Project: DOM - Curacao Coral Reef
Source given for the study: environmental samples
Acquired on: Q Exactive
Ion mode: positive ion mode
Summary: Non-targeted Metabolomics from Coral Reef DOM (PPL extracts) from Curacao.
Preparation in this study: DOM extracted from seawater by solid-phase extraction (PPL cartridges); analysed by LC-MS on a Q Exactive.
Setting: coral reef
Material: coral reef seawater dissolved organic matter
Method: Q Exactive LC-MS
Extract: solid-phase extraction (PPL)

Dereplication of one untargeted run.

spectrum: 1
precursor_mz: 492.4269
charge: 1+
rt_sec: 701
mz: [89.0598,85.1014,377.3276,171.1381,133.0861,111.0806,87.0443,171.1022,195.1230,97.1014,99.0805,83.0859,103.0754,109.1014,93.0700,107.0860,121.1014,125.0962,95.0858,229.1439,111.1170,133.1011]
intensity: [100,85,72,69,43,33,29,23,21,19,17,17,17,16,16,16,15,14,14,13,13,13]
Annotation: C27H58NO6+; most likely C27H54O6 as [M+NH4]+. No structure assigned.
Peaks: m/z 83.0859 C6H11+; m/z 85.1014 C6H13+; m/z 87.0443 C4H7O2+; m/z 93.0700 C7H9+; m/z 95.0858 C7H11+; m/z 97.1014 C7H13+; m/z 99.0805 C6H11O+; m/z 103.0754 C5H11O2+; m/z 107.0860 C8H11+; m/z 109.1014 C8H13+; m/z 111.0806 C7H11O+; m/z 111.1170 C8H15+; m/z 121.1014 C9H13+; m/z 125.0962 C8H13O+; m/z 133.1011 C10H13+; m/z 171.1022 C9H15O3+; m/z 171.1381 C10H19O2+; m/z 195.1230 C8H19O5+; m/z 229.1439 C12H21O4+; m/z 377.3276 C21H45O5+

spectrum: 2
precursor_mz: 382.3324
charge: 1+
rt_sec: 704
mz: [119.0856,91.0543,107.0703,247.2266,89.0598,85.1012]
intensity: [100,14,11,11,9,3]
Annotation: Best ion formula, uncertain: C23H44NO3+.
Peaks: m/z 91.0543 C7H7+; m/z 107.0703 C4H11O3+; m/z 119.0856 C9H11+; m/z 247.2266 C14H31O3+

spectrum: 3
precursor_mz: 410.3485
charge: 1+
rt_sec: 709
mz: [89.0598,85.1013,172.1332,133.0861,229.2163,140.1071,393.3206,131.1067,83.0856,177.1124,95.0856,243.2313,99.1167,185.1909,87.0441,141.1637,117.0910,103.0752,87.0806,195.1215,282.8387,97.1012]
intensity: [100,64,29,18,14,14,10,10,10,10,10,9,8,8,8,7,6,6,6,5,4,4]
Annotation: The ion is C21H48NO6+. Class: Organooxygen compounds.
Peaks: m/z 83.0856 C6H11+; m/z 85.1013 C6H13+; m/z 87.0441 C4H7O2+; m/z 87.0806 C5H11O+; m/z 95.0856 C7H11+; m/z 99.1167 C7H15+; m/z 103.0752 C5H11O2+; m/z 117.0910 C6H13O2+; m/z 131.1067 C7H15O2+; m/z 141.1637 C10H21+; m/z 172.1332 C9H18NO2+; m/z 185.1909 C12H25O+; m/z 393.3206 C21H45O6+ (loss of NH3)

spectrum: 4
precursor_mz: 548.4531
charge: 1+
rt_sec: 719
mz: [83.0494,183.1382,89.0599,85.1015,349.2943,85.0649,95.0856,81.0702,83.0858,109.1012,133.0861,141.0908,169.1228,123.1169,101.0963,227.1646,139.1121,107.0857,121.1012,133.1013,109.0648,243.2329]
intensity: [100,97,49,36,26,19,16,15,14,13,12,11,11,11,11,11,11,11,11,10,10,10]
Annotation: Best ion formula, uncertain: C30H62NO7+.
Peaks: m/z 81.0702 C6H9+; m/z 83.0494 C5H7O+; m/z 83.0858 C6H11+; m/z 85.0649 C5H9O+; m/z 85.1015 C6H13+; m/z 95.0856 C7H11+; m/z 101.0963 C6H13O+; m/z 107.0857 C8H11+; m/z 109.0648 C7H9O+; m/z 109.1012 C8H13+; m/z 121.1012 C9H13+; m/z 123.1169 C9H15+; m/z 133.1013 C10H13+; m/z 139.1121 C9H15O+; m/z 141.0908 C8H13O2+; m/z 169.1228 C10H17O2+; m/z 183.1382 C11H19O2+; m/z 227.1646 C13H23O3+; m/z 243.2329 C15H31O2+; m/z 349.2943 C19H41O5+

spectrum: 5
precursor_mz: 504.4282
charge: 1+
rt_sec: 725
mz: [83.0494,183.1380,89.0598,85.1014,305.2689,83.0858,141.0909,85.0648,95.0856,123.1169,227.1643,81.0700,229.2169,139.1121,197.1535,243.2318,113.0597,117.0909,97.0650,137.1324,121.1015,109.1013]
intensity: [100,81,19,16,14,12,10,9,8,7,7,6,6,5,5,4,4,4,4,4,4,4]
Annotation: C28H58NO6+; most likely C28H54O6 as [M+NH4]+. No structure assigned.
Peaks: m/z 81.0700 C6H9+; m/z 83.0494 C5H7O+; m/z 83.0858 C6H11+; m/z 85.0648 C5H9O+; m/z 85.1014 C6H13+; m/z 95.0856 C7H11+; m/z 113.0597 C6H9O2+; m/z 123.1169 C9H15+; m/z 139.1121 C9H15O+; m/z 141.0909 C8H13O2+; m/z 183.1380 C11H19O2+; m/z 197.1535 C12H21O2+; m/z 227.1643 C13H23O3+; m/z 229.2169 C14H29O2+; m/z 243.2318 C15H31O2+; m/z 305.2689 C17H37O4+
